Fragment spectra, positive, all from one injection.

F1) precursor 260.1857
STRONG: 107.086 [C8H11+],125.096 [C8H13O+],143.107 [C8H15O2+],179.107 [C11H15O2+],183.102 [C10H15O3+],207.102,207.138 [C13H19O2+],243.123
WEAK: 144.110,225.112
Identity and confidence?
Ion C13H26NO4+, likely [M+NH4]+ of C13H22O4; structure open. Observed at 2.8 min.

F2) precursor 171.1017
STRONG: 55.055 [C4H7+],67.055 [C5H7+],69.070 [C5H9+],79.054 [C6H7+],81.070 [C6H9+],83.086 [C6H11+],97.101 [C7H13+],107.086 [C8H11+],125.096 [C8H13O+]
WEAK: 69.034 [C4H5O+]
Which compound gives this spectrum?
Ion formula C9H15O3+; adduct and structure open. Observed at 3.1 min.

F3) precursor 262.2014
STRONG: 71.049 [C4H7O+],109.101 [C8H13+],123.081 [C8H11O+],127.112 [C8H15O+],151.112 [C10H15O+],169.122 [C10H17O2+],191.143 [C13H19O+],209.154 [C13H21O2+],227.164 [C13H23O3+],228.167
Annotation?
Ion C13H28NO4+, likely [M+NH4]+ of C13H24O4; structure open. Observed at 2.8 min.
Chance of each structure for C13H24O4 [M+NH4]+: CC(=O)CCC(O)C1(C)CCC(C(C)(C)O)O1: 0.11; not listed: 0.89

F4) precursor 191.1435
STRONG: 99.044,105.070 [C8H9+],119.086 [C9H11+],131.086 [C10H11+],133.102 [C10H13+],135.081 [C9H11O+],145.102 [C11H13+],147.117 [C11H15+],173.133 [C13H17+],175.112 [C12H15O+]
Annotation?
Ion formula C13H19O+; adduct and structure open. Observed at 2.7 min.

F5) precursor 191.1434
STRONG: 105.070 [C8H9+],107.086 [C8H11+],119.086 [C9H11+],131.086 [C10H11+],133.102 [C10H13+],135.081 [C9H11O+],145.101 [C11H13+],147.117 [C11H15+],173.133 [C13H17+],191.143 [precursor]
Annotation?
Ion formula C13H19O+; adduct and structure open. Observed at 2.9 min.

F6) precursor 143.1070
STRONG: 55.055 [C4H7+],71.049 [C4H7O+],83.049 [C5H7O+],83.086 [C6H11+],85.065 [C5H9O+],97.101 [C7H13+],100.112,107.086 [C8H11+],114.115,125.096 [C8H13O+]
What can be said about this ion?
Ion formula C8H15O2+; adduct and structure open. Observed at 2.6 min.

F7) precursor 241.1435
STRONG: 59.050 [C3H7O+],95.049 [C6H7O+],99.044 [C5H7O2+],107.086 [C8H11+],121.101 [C9H13+],123.081 [C8H11O+],125.096 [C8H13O+],137.097 [C9H13O+],165.091 [C10H13O2+],183.102 [C10H15O3+]
What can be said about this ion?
Ion formula C13H21O4+; adduct and structure open. Observed at 2.7 min.

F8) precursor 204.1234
STRONG: 81.070 [C6H9+],95.086 [C7H11+],123.081 [C8H11O+],141.091 [C8H13O2+],151.075 [C9H11O2+],169.086 [C9H13O3+],187.097 [C9H15O4+]
WEAK: 79.054 [C6H7+],105.070 [C8H9+],124.084
Best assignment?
Ion C9H18NO4+, likely [M+NH4]+ of C9H14O4; structure open. Observed at 2.4 min.

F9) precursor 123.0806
STRONG: 67.055 [C5H7+],79.018 [C5H3O+],81.070 [C6H9+],82.065,93.070 [C7H9+],95.086 [C7H11+],123.081 [precursor]
WEAK: 79.054 [C6H7+],95.049 [C6H7O+],105.070 [C8H9+]
Annotation?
Ion formula C8H11O+; adduct and structure open. Co-elutes with F3, which gives this ion as a fragment: possibly formed in the source. Observed at 2.8 min.

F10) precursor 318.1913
STRONG: 95.049 [C6H7O+],99.044 [C5H7O2+],109.065 [C7H9O+],111.081 [C7H11O+],153.091 [C9H13O2+],205.123 [C13H17O2+],223.133 [C13H19O3+],247.133 [C15H19O3+],265.143 [C15H21O4+],283.154 [C15H23O5+]
Annotation?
Ion C15H28NO6+, likely [M+NH4]+ of C15H24O6; structure open. Observed at 2.5 min.

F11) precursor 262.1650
STRONG: 81.070 [C6H9+],121.101 [C9H13+],135.117 [C10H15+],139.112 [C9H15O+],163.112 [C11H15O+],227.128 [C12H19O4+],245.138 [C12H21O5+],246.142
WEAK: 181.122 [C11H17O2+],209.118 [C12H17O3+]
What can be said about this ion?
Ion C12H24NO5+, likely [M+NH4]+ of C12H20O5; structure open. Observed at 3.2 min.

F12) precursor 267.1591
STRONG: 69.034 [C4H5O+],99.044 [C5H7O2+],119.086 [C9H11+],123.081 [C8H11O+],125.060 [C7H9O2+],131.086 [C10H11+],149.096 [C10H13O+],207.138 [C13H19O2+],209.118 [C12H17O3+],249.112
What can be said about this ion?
Ion formula C15H23O4+; adduct and structure open. Observed at 3.1 min.
Chance of each structure for C15H24O5 [M+H-H2O]+: Dihydroartemisinin, CC1CCC2C(C)C(O)OC3OC4(C)CCC1C32OO4: 0.07; CC(=O)CC(O)C1(C)CCC2OC(C)(C=O)CCC2O1: 0.03; not listed: 0.90

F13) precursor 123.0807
STRONG: 67.055 [C5H7+],79.054 [C6H7+],81.070 [C6H9+],95.086 [C7H11+],105.070 [C8H9+],123.081 [precursor]
WEAK: 55.055 [C4H7+],93.070 [C7H9+],95.049 [C6H7O+],96.089
Best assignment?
Ion formula C8H11O+; adduct and structure open. Observed at 2.2 min.

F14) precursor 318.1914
STRONG: 99.044 [C5H7O2+],101.060 [C5H9O2+],109.065 [C7H9O+],121.101 [C9H13+],183.102 [C10H15O3+],225.112 [C12H17O4+],247.133 [C15H19O3+],265.143 [C15H21O4+],266.147,283.154 [C15H23O5+]
Best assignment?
Ion C15H28NO6+, likely [M+NH4]+ of C15H24O6; structure open. Observed at 2.8 min.

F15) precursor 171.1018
STRONG: 71.049 [C4H7O+],97.101 [C7H13+],107.086 [C8H11+],125.096 [C8H13O+],143.107 [C8H15O2+],153.091 [C9H13O2+],171.102 [precursor]
WEAK: 81.070 [C6H9+],85.065 [C5H9O+],144.110
Best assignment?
Ion formula C9H15O3+; adduct and structure open. Observed at 2.6 min.

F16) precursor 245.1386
STRONG: 121.101 [C9H13+],123.081 [C8H11O+],163.112 [C11H15O+],169.086 [C9H13O3+],181.123 [C11H17O2+],183.102 [C10H15O3+],189.091,191.107 [C12H15O2+],209.154,229.107 [C11H17O5+]
Which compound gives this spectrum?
Formula only (level 4): C12H20O5, [M+H]+. Observed at 2.6 min.

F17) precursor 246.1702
STRONG: 83.086 [C6H11+],99.044 [C5H7O2+],133.101 [C10H13+],135.081 [C9H11O+],153.091 [C9H13O2+],175.112 [C12H15O+],181.123 [C11H17O2+],193.123 [C12H17O2+],211.133 [C12H19O3+],213.112
What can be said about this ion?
Ion C12H24NO4+, likely [M+NH4]+ of C12H20O4; structure open. Observed at 2.5 min.
Chance of each structure for C12H20O4 [M+NH4]+: CC(=O)CCC(=O)CCCCCCC(=O)O (in silico): 0.06; 3-(5,6-dihydroxyheptyl)-4-methyl-2H-furan-5-one, CC1=C(CCCCC(O)C(C)O)COC1=O: 0.04; not listed: 0.90

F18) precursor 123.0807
STRONG: 67.055 [C5H7+],79.054 [C6H7+],81.070 [C6H9+],95.049 [C6H7O+],95.086 [C7H11+],105.070 [C8H9+],123.081 [precursor]
WEAK: 80.058,93.070 [C7H9+],96.089
What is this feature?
Ion formula C8H11O+; adduct and structure open. Observed at 2.4 min.

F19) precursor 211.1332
STRONG: 71.049 [C4H7O+],93.070 [C7H9+],95.049 [C6H7O+],99.044 [C5H7O2+],109.065 [C7H9O+],133.102 [C10H13+],135.081 [C9H11O+],151.112 [C10H15O+],153.091 [C9H13O2+],169.122 [C10H17O2+]
Which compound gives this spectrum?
Ion formula C12H19O3+; adduct and structure open. Observed at 2.2 min.

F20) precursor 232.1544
STRONG: 111.081 [C7H11O+],139.076 [C8H11O2+],157.086 [C8H13O3+],172.133 [C9H18NO2+],179.107 [C11H15O2+]
WEAK: 119.086 [C9H11+],133.101 [C10H13+],137.097 [C9H13O+],197.118 [C11H17O3+],232.154 [precursor]
Which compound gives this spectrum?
Ion C11H22NO4+, likely [M+NH4]+ of C11H18O4; structure open. Observed at 2.2 min.

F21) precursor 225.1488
STRONG: 99.044 [C5H7O2+],107.086 [C8H11+],109.065 [C7H9O+],119.086 [C9H11+],121.101 [C9H13+],123.081 [C8H11O+],139.076 [C8H11O2+],149.096 [C10H13O+],161.133 [C12H17+],207.138 [C13H19O2+]
Which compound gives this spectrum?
Ion formula C13H21O3+; adduct and structure open. Observed at 2.5 min.

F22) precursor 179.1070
STRONG: 85.029 [C4H5O2+],105.070 [C8H9+],119.086 [C9H11+],133.102 [C10H13+],134.105,135.081 [C9H11O+],163.075 [C10H11O2+],179.107 [precursor]
WEAK: 111.969,137.096 [C9H13O+]
Best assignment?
Ion formula C11H15O2+; adduct and structure open. Observed at 2.4 min.

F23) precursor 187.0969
STRONG: 79.054 [C6H7+],81.070 [C6H9+],95.086 [C7H11+],105.070 [C8H9+],123.081 [C8H11O+],141.091 [C8H13O2+],151.075 [C9H11O2+]
WEAK: 124.084,169.086 [C9H13O3+],187.097 [precursor]
What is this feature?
Ion formula C9H15O4+; adduct and structure open. Observed at 2.4 min.

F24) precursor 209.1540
STRONG: 71.049 [C4H7O+],93.070 [C7H9+],99.044 [C5H7O2+],99.081 [C6H11O+],107.086 [C8H11+],123.081 [C8H11O+],133.102 [C10H13+],151.112 [C10H15O+],153.091 [C9H13O2+],209.154 [precursor]
What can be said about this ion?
Precursor ion composition C13H21O2+; no structure assigned. Observed at 2.7 min.

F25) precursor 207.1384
STRONG: 131.086 [C10H11+],149.096 [C10H13O+],150.100,207.138 [precursor]
WEAK: 99.044 [C5H7O2+],107.086 [C8H11+],121.101 [C9H13+],123.081 [C8H11O+],147.117 [C11H15+],151.112 [C10H15O+]
Annotation?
Ion formula C13H19O2+; adduct and structure open. Possibly formed in the source. Observed at 2.7 min.

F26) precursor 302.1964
STRONG: 99.044 [C5H7O2+],163.112 [C11H15O+],181.123 [C11H17O2+],191.107 [C12H15O2+],209.118 [C12H17O3+],249.149 [C15H21O3+],249.185,267.159 [C15H23O4+],267.195,268.163
Which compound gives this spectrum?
Ion C15H28NO5+, likely [M+NH4]+ of C15H24O5; structure open. Observed at 3.1 min.

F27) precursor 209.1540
STRONG: 71.049 [C4H7O+],93.070 [C7H9+],99.044 [C5H7O2+],99.080 [C6H11O+],105.070 [C8H9+],119.086 [C9H11+],131.086 [C10H11+],133.101 [C10H13+],151.112 [C10H15O+],173.133 [C13H17+]
Which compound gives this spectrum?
Ion formula C13H21O2+; adduct and structure open. Observed at 2.5 min.

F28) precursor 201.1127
STRONG: 95.086 [C7H11+],109.101 [C8H13+],119.086 [C9H11+],137.097 [C9H13O+],147.081 [C10H11O+],149.096,155.107 [C9H15O2+],165.091 [C10H13O2+],167.107,201.113 [precursor]
What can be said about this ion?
Ion formula C10H17O4+; adduct and structure open. Possibly formed in the source. Observed at 2.7 min.

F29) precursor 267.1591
STRONG: 101.060 [C5H9O2+],107.086 [C8H11+],121.101 [C9H13+],123.081 [C8H11O+],149.096 [C10H13O+],167.107 [C10H15O2+],191.107 [C12H15O2+],209.118 [C12H17O3+],249.149 [C15H21O3+],267.159 [precursor]
Identity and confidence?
Ion formula C15H23O4+; adduct and structure open. Observed at 3.0 min.

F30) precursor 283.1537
STRONG: 99.044 [C5H7O2+],101.060 [C5H9O2+],107.086 [C8H11+],109.065 [C7H9O+],111.081 [C7H11O+],165.091 [C10H13O2+],223.133 [C13H19O3+],247.133 [C15H19O3+],265.143 [C15H21O4+],283.153 [precursor]
Annotation?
Ion formula C15H23O5+; adduct and structure open. Observed at 2.9 min.

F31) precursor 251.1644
STRONG: 85.065 [C5H9O+],93.070 [C7H9+],95.086 [C7H11+],105.070 [C8H9+],109.065 [C7H9O+],123.081 [C8H11O+],133.101 [C10H13+],151.112 [C10H15O+],175.112 [C12H15O+],233.154 [C15H21O2+]
Annotation?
Ion formula C15H23O3+; adduct and structure open. Observed at 2.9 min.

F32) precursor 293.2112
STRONG: 71.049 [C4H7O+],79.054 [C6H7+],97.065 [C6H9O+],99.044 [C5H7O2+],107.086 [C8H11+],109.065 [C7H9O+],111.081 [C7H11O+],123.081 [C8H11O+],125.096 [C8H13O+],149.096 [C10H13O+]
What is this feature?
Formula only (level 4): ion C18H29O3+; adduct uncertain. Observed at 2.5 min.

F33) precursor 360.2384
STRONG: 59.050 [C3H7O+],95.086 [C7H11+],99.044 [C5H7O2+],107.086 [C8H11+],123.081 [C8H11O+],125.096 [C8H13O+],127.076 [C7H11O2+],143.107 [C8H15O2+],291.196,309.206
Best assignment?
Ion C18H34NO6+, likely [M+NH4]+ of C18H30O6; structure open. Observed at 3.1 min.

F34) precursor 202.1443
STRONG: 107.086 [C8H11+],121.101 [C9H13+],149.096 [C10H13O+],167.107 [C10H15O2+],168.110,185.118 [C10H17O3+]
WEAK: 109.065 [C7H9O+],119.086 [C9H11+],137.096 [C9H13O+],139.112 [C9H15O+]
What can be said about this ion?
Ion C10H20NO3+, likely [M+NH4]+ of C10H16O3; structure open. Observed at 2.7 min.
Chance of each structure for C10H16O3 [M+NH4]+: CC(=O)CCCCC1CCC(=O)O1 (in silico): 0.17; CC(=O)CCC1CC(=O)OC1(C)C: 0.03; 6,6-dimethyl-5-(2-oxopropyl)oxan-2-one, CC(=O)CC1CCC(=O)OC1(C)C: 0.03; not listed: 0.77

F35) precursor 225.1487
STRONG: 71.049 [C4H7O+],99.044 [C5H7O2+],107.086 [C8H11+],119.086 [C9H11+],121.101 [C9H13+],123.081 [C8H11O+],149.096 [C10H13O+],161.096 [C11H13O+],167.107 [C10H15O2+],207.138 [C13H19O2+]
Identity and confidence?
Ion formula C13H21O3+; adduct and structure open. Observed at 2.6 min.

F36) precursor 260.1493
STRONG: 125.096 [C8H13O+],143.107 [C8H15O2+],161.096 [C11H13O+],179.107 [C11H15O2+],183.102 [C10H15O3+],189.091 [C12H13O2+],207.102 [C12H15O3+],207.138,225.112 [C12H17O4+],243.123 [C12H19O5+]
What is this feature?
Ion formula C12H22NO5+; adduct and structure open. Observed at 2.8 min.

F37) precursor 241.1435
STRONG: 71.049 [C4H7O+],95.049 [C6H7O+],99.044 [C5H7O2+],109.065 [C7H9O+],123.081 [C8H11O+],149.096 [C10H13O+],161.096 [C11H13O+],207.102 [C12H15O3+],207.138,223.133 [C13H19O3+]
Best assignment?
Ion formula C13H21O4+; adduct and structure open. Observed at 2.6 min.

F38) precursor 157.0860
STRONG: 55.055 [C4H7+],69.070 [C5H9+],83.086 [C6H11+]
WEAK: 55.018 [C3H3O+],84.089,93.070 [C7H9+],97.065 [C6H9O+],106.992,111.081 [C7H11O+],125.003
What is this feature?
Ion formula C8H13O3+; adduct and structure open. Observed at 2.7 min.

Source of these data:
Organism or sample type: Homo sapiens
Mass spectrometer: Q Exactive
Study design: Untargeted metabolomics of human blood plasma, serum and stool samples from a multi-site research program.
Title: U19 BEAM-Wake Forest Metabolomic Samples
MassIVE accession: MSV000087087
